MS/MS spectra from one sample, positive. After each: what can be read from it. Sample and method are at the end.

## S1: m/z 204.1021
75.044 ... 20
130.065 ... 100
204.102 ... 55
Composition C12H14NO2+; not identified further. RT = 4.3 min.
Peaks:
75.044: C3H7O2+
130.065: C9H8N+ (C3H6O2 lost)
204.102: C12H14NO2+ precursor

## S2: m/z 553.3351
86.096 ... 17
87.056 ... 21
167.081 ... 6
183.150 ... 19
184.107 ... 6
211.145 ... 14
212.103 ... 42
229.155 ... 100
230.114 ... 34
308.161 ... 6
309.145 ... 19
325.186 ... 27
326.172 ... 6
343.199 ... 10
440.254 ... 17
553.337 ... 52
C26H45N6O7+; most likely C26H44N6O7 as [M+H]+. No structure assigned. RT = 4.3 min.
Peaks:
86.096: C5H12N+
87.056: C3H7N2O+
167.081: C8H11N2O2+
183.150: C10H19N2O+
184.107: C8H14N3O2+
211.145: C11H19N2O2+
212.103: C9H14N3O3+
229.155: C11H21N2O3+
230.114: C9H16N3O4+
308.161: C15H22N3O4+
309.145: C15H21N2O5+
343.199: C15H27N4O5+
440.254: C25H34N3O4+
553.337: C26H45N6O7+ precursor

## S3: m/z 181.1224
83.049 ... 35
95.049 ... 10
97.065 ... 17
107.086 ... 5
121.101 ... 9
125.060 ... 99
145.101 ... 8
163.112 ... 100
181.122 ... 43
C11H17O2+; most likely C11H16O2 as [M+H]+. No structure assigned. RT = 4.2 min.
Peaks:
83.049: C5H7O+ (C6H10O lost)
95.049: C6H7O+ (C5H10O lost)
97.065: C6H9O+ (C5H8O lost)
107.086: C8H11+ (C3H6O2 lost)
121.101: C9H13+ (C2H4O2 lost)
125.060: C7H9O2+ (C4H8 lost)
145.101: C11H13+ (2 H2O lost)
163.112: C11H15O+ (H2O lost)
181.122: C11H17O2+ precursor
Candidates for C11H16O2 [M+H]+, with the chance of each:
3-methyl-1-(7-oxabicyclo[2.2.1]heptan-2-yl)but-2-en-1-one, CC(C)=CC(=O)C1CC2CCC1O2, p=0.10
2,2-dimethyl-5,6,7,8-tetrahydro-3H-chromen-4-one, CC1(C)CC(=O)C2=C(CCCC2)O1, p=0.06
CC(C)=CC(=O)CC1CCCC1=O (in silico), p=0.03
not listed, p=0.81

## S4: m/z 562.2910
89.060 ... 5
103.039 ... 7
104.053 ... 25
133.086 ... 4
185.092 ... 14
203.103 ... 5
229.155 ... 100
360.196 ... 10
C24H44N5O8S+; most likely C24H43N5O8S as [M+H]+. No structure assigned. RT = 4.3 min.
Peaks:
89.060: C4H9O2+
103.039: C4H7O3+
104.053: C4H10NS+
133.086: C6H13O3+
185.092: C8H13N2O3+
203.103: C8H15N2O4+
229.155: C11H21N2O3+
360.196: C16H30N3O4S+
Candidates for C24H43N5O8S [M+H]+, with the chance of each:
CSCCC(NC(=O)C(NC(=O)C(N)C(C)O)C(C)O)C(=O)N1CCCC1C(=O)NC(CC(C)C)C(=O)O (in silico), p=0.07
CCC(C)C(NC(=O)C1CCCN1C(=O)C(CCSC)NC(=O)C(NC(=O)C(N)C(C)O)C(C)O)C(=O)O (in silico), p=0.05
not listed, p=0.88

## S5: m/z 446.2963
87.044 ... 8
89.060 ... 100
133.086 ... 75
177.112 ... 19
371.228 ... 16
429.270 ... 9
C19H44NO10+; most likely C19H40O10 as [M+NH4]+. No structure assigned. Likely class: Organooxygen compounds. RT = 4.2 min.
Peaks:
87.044: C4H7O2+
89.060: C4H9O2+
133.086: C6H13O3+
177.112: C8H17O4+
371.228: C16H35O9+ (C3H9NO lost)
429.270: C19H41O10+ (NH3 lost)
Candidates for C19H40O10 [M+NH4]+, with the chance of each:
CC(O)COCCOCCOCCOCCOCCOCCOCCOCCO, p=0.27
CC(CO)OCCOCCOCCOCCOCCOCCOCCOCCO (in silico), p=0.09
nonaethylene glycol monomethyl ether, COCCOCCOCCOCCOCCOCCOCCOCCOCCO, p=0.07
OCCCOCCOCCOCCOCCOCCOCCOCCOCCO (in silico), p=0.04
not listed, p=0.53

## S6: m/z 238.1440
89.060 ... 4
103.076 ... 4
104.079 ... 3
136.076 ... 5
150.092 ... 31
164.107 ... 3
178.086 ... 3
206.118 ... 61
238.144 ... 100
Composition C13H20NO3+; not identified further. RT = 4.0 min.
Peaks:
103.076: C5H11O2+
136.076: C8H10NO+
150.092: C9H12NO+ (C4H8O2 lost)
164.107: C10H14NO+ (C3H6O2 lost)
178.086: C10H12NO2+ (C3H8O lost)
206.118: C12H16NO2+ (CH4O lost)
238.144: C13H20NO3+ precursor

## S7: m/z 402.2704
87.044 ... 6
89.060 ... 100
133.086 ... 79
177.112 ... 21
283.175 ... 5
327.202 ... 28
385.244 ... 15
C17H40NO9+; most likely C17H36O9 as [M+NH4]+. No structure assigned. Likely class: Organooxygen compounds. RT = 4.0 min.
Peaks:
87.044: C4H7O2+
89.060: C4H9O2+
133.086: C6H13O3+
177.112: C8H17O4+
283.175: C12H27O7+
327.202: C14H31O8+ (C3H9NO lost)
385.244: C17H37O9+ (NH3 lost)
Candidates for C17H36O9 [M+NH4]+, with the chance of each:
COCCOCCOCCOCCOCCOCCOCCOCCO, p=0.23
OCCOCCOCCOCCCOCCOCCOCCOCCO (in silico), p=0.06
OCCOCCOCCCOCCOCCOCCOCCOCCO (in silico), p=0.03
not listed, p=0.68

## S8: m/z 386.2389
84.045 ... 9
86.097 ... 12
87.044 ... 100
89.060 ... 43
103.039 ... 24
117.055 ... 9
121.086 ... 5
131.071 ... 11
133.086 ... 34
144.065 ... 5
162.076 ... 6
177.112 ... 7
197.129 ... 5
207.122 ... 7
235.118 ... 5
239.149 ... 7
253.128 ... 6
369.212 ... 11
C16H36NO9+; most likely C16H32O9 as [M+NH4]+. No structure assigned. RT = 4.3 min.
Peaks:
87.044: C4H7O2+
89.060: C4H9O2+
103.039: C4H7O3+
117.055: C5H9O3+
121.086: C5H13O3+
131.071: C6H11O3+
133.086: C6H13O3+
162.076: C6H12NO4+
177.112: C8H17O4+
207.122: C9H19O5+
239.149: C10H23O6+
253.128: C10H21O7+
369.212: C16H33O9+ (NH3 lost)
Candidates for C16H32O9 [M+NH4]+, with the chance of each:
COC(=O)CCOCCOCCOCCOCCOCCOCCO, p=0.18
COCCOCCOCCOCCOCCOCCOCC(=O)OC, p=0.04
COCCOCCOCCOCCOCCOCCOCCC(=O)O, p=0.03
not listed, p=0.75

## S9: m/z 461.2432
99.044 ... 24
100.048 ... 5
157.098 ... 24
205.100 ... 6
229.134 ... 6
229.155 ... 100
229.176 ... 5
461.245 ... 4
C20H37N4O6S+; most likely C20H36N4O6S as [M+H]+. No structure assigned. Likely class: Carboxylic acids and derivatives. RT = 4.2 min.
Peaks:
99.044: C5H7O2+
157.098: C7H13N2O2+
205.100: C8H17N2O2S+
229.134: C14H17N2O+
229.155: C11H21N2O3+
461.245: C20H37N4O6S+ precursor
Candidates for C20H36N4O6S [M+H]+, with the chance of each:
CCC(C)C(NC(=O)C1CCCN1C(=O)C(CCSC)NC(=O)C(N)C(C)O)C(=O)O (in silico), p=0.13
CSCCC(NC(=O)C(N)C(C)O)C(=O)N1CCCC1C(=O)NC(CC(C)C)C(=O)O (in silico), p=0.06
not listed, p=0.81

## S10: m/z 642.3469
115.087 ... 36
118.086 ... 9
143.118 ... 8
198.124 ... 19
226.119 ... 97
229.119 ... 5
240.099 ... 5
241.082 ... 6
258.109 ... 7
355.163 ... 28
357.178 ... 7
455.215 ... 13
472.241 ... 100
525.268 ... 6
C28H48N7O10+; most likely C28H47N7O10 as [M+H]+. No structure assigned. Likely class: Polypeptides. RT = 3.9 min.
Peaks:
115.087: C5H11N2O+
118.086: C5H12NO2+
143.118: C7H15N2O+
198.124: C9H16N3O2+
226.119: C10H16N3O3+
240.099: C11H10N7+
241.082: C10H13N2O5+
455.215: C20H31N4O8+
472.241: C20H34N5O8+
Candidates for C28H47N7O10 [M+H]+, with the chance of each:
CCC(C)C(NC(=O)CN)C(=O)N1CCCC1C(=O)NC(CCC(N)=O)C(=O)NC(CCC(=O)O)C(=O)NC(C(=O)O)C(C)C (in silico), p=0.10
not listed, p=0.90

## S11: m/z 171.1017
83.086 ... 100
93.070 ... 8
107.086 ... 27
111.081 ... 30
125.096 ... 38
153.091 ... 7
Composition C9H15O3+; not identified further. Likely class: Lactones. RT = 4.3 min.
Peaks:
83.086: C6H11+ (C3H4O3 lost)
93.070: C7H9+ (C2H6O3 lost)
107.086: C8H11+ (CH2O2 + H2O lost)
111.081: C7H11O+ (C2H4O2 lost)
125.096: C8H13O+ (CH2O2 lost)
153.091: C9H13O2+ (H2O lost)

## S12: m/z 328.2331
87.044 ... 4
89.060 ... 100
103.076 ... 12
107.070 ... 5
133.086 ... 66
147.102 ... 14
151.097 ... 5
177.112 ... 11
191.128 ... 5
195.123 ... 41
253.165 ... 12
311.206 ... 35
C14H34NO7+; most likely C14H30O7 as [M+NH4]+. No structure assigned. Likely class: Organooxygen compounds. RT = 3.9 min.
Peaks:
87.044: C4H7O2+
89.060: C4H9O2+
103.076: C5H11O2+
107.070: C4H11O3+
133.086: C6H13O3+
147.102: C7H15O3+
151.097: C6H15O4+
177.112: C8H17O4+
195.123: C8H19O5+
253.165: C11H25O6+ (C3H9NO lost)
311.206: C14H31O7+ (NH3 lost)
Candidates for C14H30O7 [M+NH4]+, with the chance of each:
OCCCOCCOCCOCCOCCOCCCO, p=0.10
OCCCOCCCOCCOCCOCCOCCO (in silico), p=0.05
CC(O)COC(C)COCCOCCOCCOCCO (in silico), p=0.04
not listed, p=0.81

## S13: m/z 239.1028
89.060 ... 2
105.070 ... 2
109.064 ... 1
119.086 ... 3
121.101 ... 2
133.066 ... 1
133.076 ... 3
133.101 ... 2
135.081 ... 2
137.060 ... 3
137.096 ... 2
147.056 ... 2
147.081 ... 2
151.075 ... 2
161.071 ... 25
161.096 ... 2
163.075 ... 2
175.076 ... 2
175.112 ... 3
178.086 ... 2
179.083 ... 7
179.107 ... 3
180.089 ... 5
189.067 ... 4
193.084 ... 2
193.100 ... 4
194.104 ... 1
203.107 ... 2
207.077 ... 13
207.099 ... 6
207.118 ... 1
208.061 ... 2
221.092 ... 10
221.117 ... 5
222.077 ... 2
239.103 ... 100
C11H15N2O4+; most likely C11H14N2O4 as [M+H]+. No structure assigned. RT = 4.2 min.
Peaks:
89.060: C4H9O2+
105.070: C8H9+
109.064: C7H9O+
119.086: C9H11+
121.101: C9H13+
133.076: C8H9N2+
133.101: C10H13+
135.081: C9H11O+
137.060: C8H9O2+
137.096: C9H13O+
147.056: C8H7N2O+ (C3H8O3 lost)
147.081: C10H11O+ (CH4N2O3 lost)
151.075: C9H11O2+ (C2H4N2O2 lost)
161.071: C9H9N2O+ (C2H6O3 lost)
178.086: C10H12NO2+ (CH3NO2 lost)
180.089: C9H12N2O2+•
207.077: C10H11N2O3+ (CH4O lost)
208.061: C10H10NO4+ (CH5N lost)
221.092: C11H13N2O3+ (H2O lost)
222.077: C11H12NO4+ (NH3 lost)
239.103: C11H15N2O4+ precursor
Candidates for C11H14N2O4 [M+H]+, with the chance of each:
3-[5-(3-methoxy-3-oxopropyl)pyrazin-2-yl]propanoic acid, COC(=O)CCc1cnc(CCC(=O)O)cn1, p=0.17
not listed, p=0.83

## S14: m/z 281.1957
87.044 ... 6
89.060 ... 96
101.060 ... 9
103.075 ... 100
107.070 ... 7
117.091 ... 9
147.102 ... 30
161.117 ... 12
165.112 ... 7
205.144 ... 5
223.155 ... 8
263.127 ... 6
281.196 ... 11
C13H29O6+; most likely C13H28O6 as [M+H]+. No structure assigned. Likely class: Organooxygen compounds. RT = 4.2 min.
Peaks:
87.044: C4H7O2+
89.060: C4H9O2+
101.060: C5H9O2+
103.075: C5H11O2+
107.070: C4H11O3+
117.091: C6H13O2+
147.102: C7H15O3+
161.117: C8H17O3+
165.112: C7H17O4+
205.144: C10H21O4+ (C3H8O2 lost)
223.155: C10H23O5+ (C3H6O lost)
281.196: C13H29O6+ precursor

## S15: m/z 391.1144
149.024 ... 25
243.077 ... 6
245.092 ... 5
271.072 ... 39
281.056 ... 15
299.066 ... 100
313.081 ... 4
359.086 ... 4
C18H19N2O8+; most likely C18H18N2O8 as [M+H]+. No structure assigned. RT = 4.1 min.
Peaks:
149.024: C8H5O3+
243.077: C13H11N2O3+
245.092: C13H13N2O3+
271.072: C14H11N2O4+
281.056: C15H9N2O4+
299.066: C15H11N2O5+ (C3H8O3 lost)
313.081: C16H13N2O5+ (C2H6O3 lost)

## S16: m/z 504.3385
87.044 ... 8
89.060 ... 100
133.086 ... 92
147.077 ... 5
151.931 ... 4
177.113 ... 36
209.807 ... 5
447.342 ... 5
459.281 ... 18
C22H50NO11+; most likely C22H46O11 as [M+NH4]+. No structure assigned. Likely class: Organooxygen compounds. RT = 4.1 min.
Peaks:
87.044: C4H7O2+
89.060: C4H9O2+
133.086: C6H13O3+
177.113: C8H17O4+
459.281: C20H43O11+ (C2H7N lost)
Candidates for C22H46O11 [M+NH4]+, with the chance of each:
CCOCCOCCOCCOCCOCCOCCOCCOCCOCCOCCO, p=0.56
OCCOCCOCCOCCOCCCCOCCOCCOCCOCCOCCO, p=0.03
not listed, p=0.41

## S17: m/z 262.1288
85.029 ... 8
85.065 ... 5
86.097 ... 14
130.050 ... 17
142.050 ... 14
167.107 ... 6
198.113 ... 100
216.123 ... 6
C11H20NO6+; most likely C11H19NO6 as [M+H]+. No structure assigned. Likely class: Carboxylic acids and derivatives. RT = 4.1 min.
Peaks:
85.029: C4H5O2+
85.065: C5H9O+
86.097: C5H12N+
130.050: C5H8NO3+
142.050: C6H8NO3+
167.107: C10H15O2+ (CH5NO4 lost)
198.113: C10H16NO3+ (CH2O2 + H2O lost)
216.123: C10H18NO4+ (CH2O2 lost)

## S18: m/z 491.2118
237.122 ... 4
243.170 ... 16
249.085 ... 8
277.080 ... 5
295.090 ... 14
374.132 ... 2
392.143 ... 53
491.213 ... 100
Unknown. RT = 4.0 min

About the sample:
Organism: Pseudo-nitzschia delicatissima
Instrument: Q-Exactive
Sample: material: culture dissolved organic matter; extract: unfiltered
Project: Pseudonitzschia Metabolomes
Tags: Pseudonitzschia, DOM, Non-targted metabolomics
